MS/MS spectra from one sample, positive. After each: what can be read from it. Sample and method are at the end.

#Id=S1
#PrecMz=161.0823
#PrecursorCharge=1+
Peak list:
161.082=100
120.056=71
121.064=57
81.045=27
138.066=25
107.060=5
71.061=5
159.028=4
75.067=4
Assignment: The ion is C8H9N4+. tR 20.5 min.
Peaks: 161.082 precursor; 121.064 C6H7N3+•; 120.056 C6H6N3+ (C2H3N lost); 107.060 C6H7N2+ (C2H2N2 lost); 81.045 C4H5N2+ (C4H4N2 lost)

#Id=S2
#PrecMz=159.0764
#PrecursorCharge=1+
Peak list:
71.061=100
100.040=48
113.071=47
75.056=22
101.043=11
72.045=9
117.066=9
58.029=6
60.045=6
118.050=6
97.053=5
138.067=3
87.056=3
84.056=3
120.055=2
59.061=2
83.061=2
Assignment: Ion C6H11N2O3+, likely [M+H]+ of C6H10N2O3; structure open. Class: Carboxylic acids and derivatives. tR 20.7 min.
Peaks: 118.050 C4H8NO3+ (C2H3N lost); 117.066 C4H9N2O2+ (C2H2O lost); 113.071 C5H9N2O+ (CH2O2 lost); 100.040 C4H6NO2+ (C2H5NO lost); 75.056 C2H7N2O+ (C4H4O2 lost); 72.045 C3H6NO+ (C3H5NO2 lost); 71.061 C3H7N2+ (C3H4O3 lost); 60.045 C2H6NO+ (C4H5NO2 lost); 58.029 C2H4NO+

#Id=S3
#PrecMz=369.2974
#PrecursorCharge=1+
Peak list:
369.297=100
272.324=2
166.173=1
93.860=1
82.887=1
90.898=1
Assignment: Unknown. tR 18.0 min.

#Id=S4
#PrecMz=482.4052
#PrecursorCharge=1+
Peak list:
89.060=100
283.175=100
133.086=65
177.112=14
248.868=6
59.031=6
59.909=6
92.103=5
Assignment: Ion C25H56NO7+, likely [M+NH4]+ of C25H52O7; structure open. Class: Organooxygen compounds. tR 17.9 min.
Peaks: 283.175 C12H27O7+
Candidates for C25H52O7 [M+NH4]+, with the chance of each: 0.28 CCCCCCCCCCCCCOCCOCCOCCOCCOCCOCCO; 0.06 CCCCCCCCCCCC(C)OCCOCCOCCOCCOCCOCCO (in silico); 0.66 something else

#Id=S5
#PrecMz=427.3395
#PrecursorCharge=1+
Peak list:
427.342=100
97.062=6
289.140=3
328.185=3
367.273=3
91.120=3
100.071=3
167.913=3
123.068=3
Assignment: No annotation. tR 19.1 min.

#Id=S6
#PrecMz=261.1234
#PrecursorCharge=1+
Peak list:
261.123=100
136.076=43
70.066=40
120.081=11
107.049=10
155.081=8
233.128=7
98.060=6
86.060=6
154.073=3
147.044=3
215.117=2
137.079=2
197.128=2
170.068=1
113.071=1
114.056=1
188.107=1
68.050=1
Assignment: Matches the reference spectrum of cyclo(tyrosyl-prolyl). Formula C14H16N2O3, ion [M+H]+, structure O=C1C(Cc2ccc(O)cc2)N=C(O)C2CCCN12. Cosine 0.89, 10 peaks. tR 4.5 min.
Peaks: 261.123 precursor; 233.128 C13H17N2O2+ (CO lost); 188.107 C12H14NO+ (C2H3NO2 lost); 155.081 C7H11N2O2+ (piece *C1N=C(O)C2CCCN2C1=O); 147.044 C9H7O2+; 136.076 C8H10NO+ tyrosine immonium; 113.071 C5H9N2O+; 107.049 C7H7O+ hydroxybenzyl; 98.060 C5H8NO+; 70.066 C4H8N+ pyrrolinium (proline/pyrrolidine immonium)

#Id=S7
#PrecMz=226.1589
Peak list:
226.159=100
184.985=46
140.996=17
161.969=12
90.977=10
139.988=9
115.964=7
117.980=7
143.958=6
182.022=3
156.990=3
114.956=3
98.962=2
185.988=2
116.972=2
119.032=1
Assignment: No confident match or formula. tR 20.9 min.

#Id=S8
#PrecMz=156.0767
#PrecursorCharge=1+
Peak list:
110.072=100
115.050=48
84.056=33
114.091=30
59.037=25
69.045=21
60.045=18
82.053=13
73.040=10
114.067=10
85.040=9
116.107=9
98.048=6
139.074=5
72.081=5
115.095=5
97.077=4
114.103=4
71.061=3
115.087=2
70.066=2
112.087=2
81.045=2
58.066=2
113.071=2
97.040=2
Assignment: The ion is C6H10N3O2+. tR 20.7 min.
Peaks: 115.050 C4H7N2O2+ (C2H3N lost); 114.067 C4H8N3O+ (C2H2O lost); 110.072 C5H8N3+ (CH2O2 lost); 97.077 C5H9N2+ (CHNO2 lost); 85.040 C3H5N2O+ (C3H5NO lost); 84.056 C3H6N3+ (C3H4O2 lost); 73.040 C2H5N2O+ (C4H5NO lost); 72.081 C4H10N+ (C2N2O2 lost); 69.045 C3H5N2+ (C3H5NO2 lost); 60.045 C2H6NO+ (C4H4N2O lost)

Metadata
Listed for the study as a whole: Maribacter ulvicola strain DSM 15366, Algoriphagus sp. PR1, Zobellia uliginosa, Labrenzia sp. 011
Preparation in this study: Cultures in marine broth; SPE extraction eluted with 20, 50 and 100% methanol; analysed by high-resolution ESI LC-MS/MS.
Extract: SPE with methanol steps (20, 50, 100%)
Medium: marine broth
Title: SPE extracts of four marine bacteria cultured in marine broth
